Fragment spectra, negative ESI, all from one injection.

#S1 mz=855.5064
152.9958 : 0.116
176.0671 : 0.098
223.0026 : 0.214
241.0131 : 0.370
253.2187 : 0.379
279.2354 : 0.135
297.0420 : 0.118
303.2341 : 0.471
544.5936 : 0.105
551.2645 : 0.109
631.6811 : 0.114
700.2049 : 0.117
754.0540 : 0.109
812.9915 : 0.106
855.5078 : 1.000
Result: Head-group and chain ions give phosphatidylinositol: PI 16:1_20:4, C45H77O13P, [M-H]-. Retention time: 432 s. Energy setting: 25.
Annotated peaks: 152.9958 = C3H6O5P-; 223.0026 = C6H8O7P-; 241.0131 = C6H10O8P-; 253.2187 = C16H29O2-; 297.0420 = C16H9O6-; 303.2341 = C20H31O2-; 551.2645 = C25H44O11P-; 855.5078 = C45H76O13P- precursor

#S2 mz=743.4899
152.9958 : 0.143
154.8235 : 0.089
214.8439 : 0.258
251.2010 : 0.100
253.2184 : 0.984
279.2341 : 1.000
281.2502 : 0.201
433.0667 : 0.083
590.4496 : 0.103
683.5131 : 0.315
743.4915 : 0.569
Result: Lipid: PG 16:1_18:2 (C40H73O10P, [M-H]-). Retention time: 432 s. Energy setting: 25.
Annotated peaks: 152.9958 = C3H6O5P-; 253.2184 = C16H29O2-; 279.2341 = C18H31O2-; 281.2502 = C18H33O2-; 590.4496 = C36H63O4P-•; 743.4915 = C40H72O10P- precursor

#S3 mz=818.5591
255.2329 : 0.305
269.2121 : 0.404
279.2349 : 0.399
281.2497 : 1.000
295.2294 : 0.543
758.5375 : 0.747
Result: [M+HCOO]- of PC 34:2;O, C42H80NO9P. Retention time: 433 s. Energy setting: 25.
Annotated peaks: 255.2329 = C16H31O2-; 269.2121 = C16H29O3-; 281.2497 = C18H33O2-; 295.2294 = C18H31O3-; 758.5375 = C41H77NO9P- (loss of C2H4O2)

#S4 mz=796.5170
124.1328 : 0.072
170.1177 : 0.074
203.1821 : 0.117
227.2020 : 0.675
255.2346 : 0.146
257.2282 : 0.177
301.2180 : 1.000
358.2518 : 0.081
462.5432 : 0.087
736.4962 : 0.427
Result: PC 14:0_20:5, C42H74NO8P, [M+HCOO]-; phosphatidylcholine by its class-specific fragments. Chain lengths come from the fragments; sn-positions and double-bond positions are open. Retention time: 434 s. Energy setting: 25.
Annotated peaks: 203.1821 = C15H23-; 227.2020 = C14H27O2-; 255.2346 = C16H31O2-; 257.2282 = C19H29-; 301.2180 = C20H29O2-; 358.2518 = C19H37NO3P-; 736.4962 = C41H71NO8P- (loss of C2H4O2)

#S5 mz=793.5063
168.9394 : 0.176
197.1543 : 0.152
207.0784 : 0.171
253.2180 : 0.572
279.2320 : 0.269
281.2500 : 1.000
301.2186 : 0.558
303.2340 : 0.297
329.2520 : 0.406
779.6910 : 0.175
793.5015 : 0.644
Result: Ion formula C44H74O10P-; adduct and structure open. Retention time: 434 s. Energy setting: 25.
Annotated peaks: 253.2180 = C16H29O2-; 281.2500 = C18H33O2-; 301.2186 = C20H29O2-; 303.2340 = C20H31O2-; 793.5015 = C44H74O10P- precursor

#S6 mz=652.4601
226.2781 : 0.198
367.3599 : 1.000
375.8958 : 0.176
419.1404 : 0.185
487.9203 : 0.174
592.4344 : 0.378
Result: LPC 24:0, C32H66NO7P, [M+HCOO]-; lysophosphatidylcholine by its class-specific fragments. Retention time: 435 s. Energy setting: 25.
Annotated peaks: 367.3599 = C24H47O2-

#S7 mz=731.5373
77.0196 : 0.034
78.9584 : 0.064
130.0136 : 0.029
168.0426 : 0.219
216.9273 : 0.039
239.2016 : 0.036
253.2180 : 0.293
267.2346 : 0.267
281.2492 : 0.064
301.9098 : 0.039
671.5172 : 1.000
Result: [M+HCOO]- of SM 33:2;O2, C38H75N2O6P (rule-based lipid annotation). Sum composition; the individual chains are not resolved. Retention time: 436 s. Energy setting: 25.
Annotated peaks: 78.9584 = O3P-; 168.0426 = C8H8O4-•; 253.2180 = C16H29O2-; 267.2346 = C17H31O2-; 281.2492 = C18H33O2-; 671.5172 = C37H72N2O6P- (loss of C2H4O2)

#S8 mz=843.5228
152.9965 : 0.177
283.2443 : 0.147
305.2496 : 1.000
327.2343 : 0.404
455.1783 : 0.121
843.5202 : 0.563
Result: Head-group and chain ions give phosphatidylglycerol (or its isomer BMP): PG 20:3_22:6, C48H77O10P, [M-H]-. Chain lengths come from the fragments; sn-positions and double-bond positions are open. Retention time: 437 s. Energy setting: 25.
Annotated peaks: 152.9965 = C3H6O5P-; 283.2443 = C21H31-; 305.2496 = C20H33O2-; 327.2343 = C22H31O2-; 455.1783 = C29H28O3P-; 843.5202 = C48H76O10P- precursor

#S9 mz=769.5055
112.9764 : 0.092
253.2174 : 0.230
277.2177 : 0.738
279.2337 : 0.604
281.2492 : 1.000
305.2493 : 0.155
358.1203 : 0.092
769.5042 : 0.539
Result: C42H74O10P-; most likely C42H75O10P as [M-H]-. No structure assigned. Class: Glycerophospholipids. Retention time: 437 s. Energy setting: 25.
Annotated peaks: 253.2174 = C16H29O2-; 277.2177 = C18H29O2-; 279.2337 = C18H31O2-; 281.2492 = C18H33O2-; 305.2493 = C20H33O2-; 769.5042 = C42H74O10P- precursor

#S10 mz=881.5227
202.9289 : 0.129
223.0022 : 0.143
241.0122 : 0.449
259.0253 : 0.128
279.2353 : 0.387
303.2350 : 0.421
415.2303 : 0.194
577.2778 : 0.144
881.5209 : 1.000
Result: Head-group and chain ions give phosphatidylinositol: PI 18:2_20:4, C47H79O13P, [M-H]-. Double-bond positions are not determined. Retention time: 438 s. Energy setting: 25.
Annotated peaks: 223.0022 = C6H8O7P-; 241.0122 = C6H10O8P-; 259.0253 = C13H7O6-; 415.2303 = C28H31O3-; 881.5209 = C47H78O13P- precursor

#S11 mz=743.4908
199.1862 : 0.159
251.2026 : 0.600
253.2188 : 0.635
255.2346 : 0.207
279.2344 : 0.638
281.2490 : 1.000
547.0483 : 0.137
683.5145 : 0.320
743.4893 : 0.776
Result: C40H72O10P-; most likely C40H73O10P as [M-H]-. No structure assigned. Retention time: 440 s. Energy setting: 25.
Annotated peaks: 251.2026 = C16H27O2-; 253.2188 = C16H29O2-; 255.2346 = C16H31O2-; 279.2344 = C18H31O2-; 281.2490 = C18H33O2-; 743.4893 = C40H72O10P- precursor

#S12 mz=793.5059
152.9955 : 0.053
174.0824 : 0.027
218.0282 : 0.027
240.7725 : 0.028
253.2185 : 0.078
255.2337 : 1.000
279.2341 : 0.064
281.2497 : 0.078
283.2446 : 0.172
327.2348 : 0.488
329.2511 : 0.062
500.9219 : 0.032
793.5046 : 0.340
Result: Lipid: PG 16:0_22:6 (C44H75O10P, [M-H]-). Double-bond positions are not determined. Retention time: 442 s. Energy setting: 25.
Annotated peaks: 152.9955 = C3H6O5P-; 253.2185 = C16H29O2-; 255.2337 = C16H31O2-; 279.2341 = C18H31O2-; 281.2497 = C18H33O2-; 283.2446 = C21H31-; 327.2348 = C22H31O2-; 793.5046 = C44H74O10P- precursor

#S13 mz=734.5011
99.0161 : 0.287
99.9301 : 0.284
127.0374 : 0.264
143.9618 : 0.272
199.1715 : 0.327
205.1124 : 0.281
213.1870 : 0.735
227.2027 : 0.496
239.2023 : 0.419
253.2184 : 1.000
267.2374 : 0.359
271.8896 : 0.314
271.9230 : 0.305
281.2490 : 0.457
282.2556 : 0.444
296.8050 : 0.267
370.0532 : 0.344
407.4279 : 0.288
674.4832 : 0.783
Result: [M+HCOO]- of PC 29:1, C37H72NO8P. Retention time: 442 s. Energy setting: 25.
Annotated peaks: 143.9618 = C4HO4P-•; 199.1715 = C12H23O2-; 205.1124 = C12H15NO2-•; 213.1870 = C13H25O2-; 227.2027 = C14H27O2-; 239.2023 = C15H27O2-; 253.2184 = C16H29O2-; 281.2490 = C18H33O2-; 407.4279 = C28H55O-

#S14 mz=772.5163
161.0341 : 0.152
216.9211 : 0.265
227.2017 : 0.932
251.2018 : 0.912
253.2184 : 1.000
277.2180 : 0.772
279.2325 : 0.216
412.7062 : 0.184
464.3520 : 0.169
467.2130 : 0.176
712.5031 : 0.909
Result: [M+HCOO]- of PC 32:3, C40H74NO8P. Retention time: 444 s. Energy setting: 25.
Annotated peaks: 227.2017 = C14H27O2-; 251.2018 = C16H27O2-; 253.2184 = C16H29O2-; 277.2180 = C18H29O2-; 464.3520 = C24H51NO5P-

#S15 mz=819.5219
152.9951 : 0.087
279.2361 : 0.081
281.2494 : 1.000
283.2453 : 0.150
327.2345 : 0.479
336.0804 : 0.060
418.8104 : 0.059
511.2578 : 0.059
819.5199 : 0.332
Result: Level 3: PG 18:1_22:6 | C46H77O10P | [M-H]-. Chain lengths come from the fragments; sn-positions and double-bond positions are open. Retention time: 444 s. Energy setting: 25.
Annotated peaks: 281.2494 = C18H33O2-; 327.2345 = C22H31O2-; 819.5199 = C46H76O10P- precursor

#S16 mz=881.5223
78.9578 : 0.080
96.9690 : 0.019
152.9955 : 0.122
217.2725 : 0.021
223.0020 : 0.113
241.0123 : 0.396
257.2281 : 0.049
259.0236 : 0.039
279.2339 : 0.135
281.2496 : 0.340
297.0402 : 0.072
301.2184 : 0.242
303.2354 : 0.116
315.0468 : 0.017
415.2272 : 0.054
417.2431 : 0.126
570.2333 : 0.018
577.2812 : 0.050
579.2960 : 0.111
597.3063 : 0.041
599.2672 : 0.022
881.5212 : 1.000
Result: Fragments are those of a phosphatidylinositol. Mass fits PI 38:6, C47H79O13P, as [M-H]-. Retention time: 445 s. Energy setting: 25.
Annotated peaks: 96.9690 = H2O4P-; 152.9955 = C3H6O5P-; 223.0020 = C6H8O7P-; 241.0123 = C6H10O8P-; 257.2281 = C19H29-; 259.0236 = C6H12O9P-; 279.2339 = C18H31O2-; 281.2496 = C18H33O2-; 301.2184 = C20H29O2-; 415.2272 = C21H36O6P-; 417.2431 = C21H38O6P-; 577.2812 = C27H46O11P-; 579.2960 = C27H48O11P-; 597.3063 = C27H50O12P-; 881.5212 = C47H78O13P- precursor

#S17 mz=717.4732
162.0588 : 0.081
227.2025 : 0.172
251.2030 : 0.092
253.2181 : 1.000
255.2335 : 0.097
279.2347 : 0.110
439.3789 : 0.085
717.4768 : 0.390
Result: C38H70O10P-; most likely C38H71O10P as [M-H]-. No structure assigned. Class: Glycerophospholipids. Retention time: 445 s. Energy setting: 25.
Annotated peaks: 227.2025 = C14H27O2-; 251.2030 = C16H27O2-; 253.2181 = C16H29O2-; 255.2335 = C16H31O2-; 279.2347 = C18H31O2-; 717.4768 = C38H70O10P- precursor

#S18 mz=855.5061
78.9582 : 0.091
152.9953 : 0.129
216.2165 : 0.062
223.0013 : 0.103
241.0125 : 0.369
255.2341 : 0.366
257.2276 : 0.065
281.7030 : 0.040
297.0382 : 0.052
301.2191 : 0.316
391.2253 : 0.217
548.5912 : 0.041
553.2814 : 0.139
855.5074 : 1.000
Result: Lipid: PI 16:0_20:5 (C45H77O13P, [M-H]-). Double-bond positions are not determined. Retention time: 446 s. Energy setting: 25.
Annotated peaks: 152.9953 = C3H6O5P-; 223.0013 = C6H8O7P-; 241.0125 = C6H10O8P-; 255.2341 = C16H31O2-; 257.2276 = C19H29-; 297.0382 = C9H14O9P-; 301.2191 = C20H29O2-; 553.2814 = C25H46O11P-; 855.5074 = C45H76O13P- precursor

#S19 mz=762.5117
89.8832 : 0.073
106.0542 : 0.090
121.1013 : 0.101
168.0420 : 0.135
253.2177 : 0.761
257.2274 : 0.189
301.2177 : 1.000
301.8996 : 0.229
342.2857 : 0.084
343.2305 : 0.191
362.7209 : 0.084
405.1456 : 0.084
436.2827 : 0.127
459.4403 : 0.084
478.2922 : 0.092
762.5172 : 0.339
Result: C43H73NO8P-; most likely C43H74NO8P as [M-H]-. No structure assigned. Class: Glycerophospholipids. Retention time: 446 s. Energy setting: 25.
Annotated peaks: 253.2177 = C16H29O2-; 257.2274 = C19H29-; 301.2177 = C20H29O2-; 762.5172 = C43H73NO8P- precursor
Possible structures for C43H74NO8P [M-H]- (probability): CCC=CCC=CCC=CCC=CCC=CCCCC(=O)OC(COC(=O)CCCCCCCC=CCCCCCC)COP(=O)(O)OCCN(C)C (0.30); CCC=CCC=CCC=CCC=CCC=CCCCC(=O)OCC(COP(=O)(O)OCCN(C)C)OC(=O)CCCCCCCC=CCCCCCC (0.18); other (0.52)

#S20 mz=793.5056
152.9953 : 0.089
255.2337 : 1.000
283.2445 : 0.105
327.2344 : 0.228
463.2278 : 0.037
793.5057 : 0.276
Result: Level 3: PG 16:0_22:6 | C44H75O10P | [M-H]-. Retention time: 448 s. Energy setting: 25.
Annotated peaks: 152.9953 = C3H6O5P-; 255.2337 = C16H31O2-; 283.2445 = C21H31-; 327.2344 = C22H31O2-; 793.5057 = C44H74O10P- precursor

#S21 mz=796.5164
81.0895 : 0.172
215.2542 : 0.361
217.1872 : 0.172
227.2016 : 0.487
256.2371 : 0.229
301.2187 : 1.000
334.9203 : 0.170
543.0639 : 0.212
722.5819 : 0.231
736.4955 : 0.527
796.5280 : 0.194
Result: [M+HCOO]- of PC 14:0_20:5, C42H74NO8P (rule-based lipid annotation). Double-bond positions are not determined. Retention time: 448 s. Energy setting: 25.
Annotated peaks: 227.2016 = C14H27O2-; 301.2187 = C20H29O2-; 736.4955 = C41H71NO8P- (loss of C2H4O2)

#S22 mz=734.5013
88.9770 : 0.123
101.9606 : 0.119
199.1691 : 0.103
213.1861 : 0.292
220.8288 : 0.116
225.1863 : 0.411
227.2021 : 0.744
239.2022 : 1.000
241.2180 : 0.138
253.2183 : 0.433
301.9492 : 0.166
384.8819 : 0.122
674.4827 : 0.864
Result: Lipid: PC 29:1 (C37H72NO8P, [M+HCOO]-). Sum composition; the individual chains are not resolved. Retention time: 449 s. Energy setting: 25.
Annotated peaks: 213.1861 = C13H25O2-; 225.1863 = C14H25O2-; 227.2021 = C14H27O2-; 239.2022 = C15H27O2-; 241.2180 = C15H29O2-; 253.2183 = C16H29O2-

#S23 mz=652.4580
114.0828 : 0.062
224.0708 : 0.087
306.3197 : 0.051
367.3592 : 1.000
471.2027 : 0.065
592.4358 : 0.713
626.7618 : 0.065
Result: Fragments are those of a lysophosphatidylcholine. Mass fits LPC 24:0, C32H66NO7P, as [M+HCOO]-. Retention time: 450 s. Energy setting: 25.
Annotated peaks: 224.0708 = C7H15NO5P-; 367.3592 = C24H47O2-; 592.4358 = C31H63NO7P- (loss of C2H4O2)

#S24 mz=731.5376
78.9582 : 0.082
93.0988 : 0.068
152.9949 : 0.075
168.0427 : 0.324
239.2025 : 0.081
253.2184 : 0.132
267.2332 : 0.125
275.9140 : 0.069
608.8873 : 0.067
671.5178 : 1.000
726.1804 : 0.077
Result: Lipid: SM 33:2;O2 (C38H75N2O6P, [M+HCOO]-). Retention time: 451 s. Energy setting: 25.
Annotated peaks: 168.0427 = C4H11NO4P-; 239.2025 = C15H27O2-; 253.2184 = C16H29O2-; 267.2332 = C17H31O2-

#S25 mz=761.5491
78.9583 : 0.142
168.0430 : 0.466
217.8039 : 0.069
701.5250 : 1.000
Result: C40H78N2O9P-; most likely C39H77N2O7P as [M+HCOO]-. No structure assigned. Class: Sphingolipids. Retention time: 451 s. Energy setting: 25.
Annotated peaks: 78.9583 = O3P-; 168.0430 = C4H11NO4P-; 701.5250 = C38H74N2O7P- (loss of C2H4O2)

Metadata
Organism: Homo sapiens
Instrument: ABI Sciex 6600 TripleTOF
Material: Cultured cells
Strain: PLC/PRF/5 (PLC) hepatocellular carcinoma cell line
Genotype: wild type
Run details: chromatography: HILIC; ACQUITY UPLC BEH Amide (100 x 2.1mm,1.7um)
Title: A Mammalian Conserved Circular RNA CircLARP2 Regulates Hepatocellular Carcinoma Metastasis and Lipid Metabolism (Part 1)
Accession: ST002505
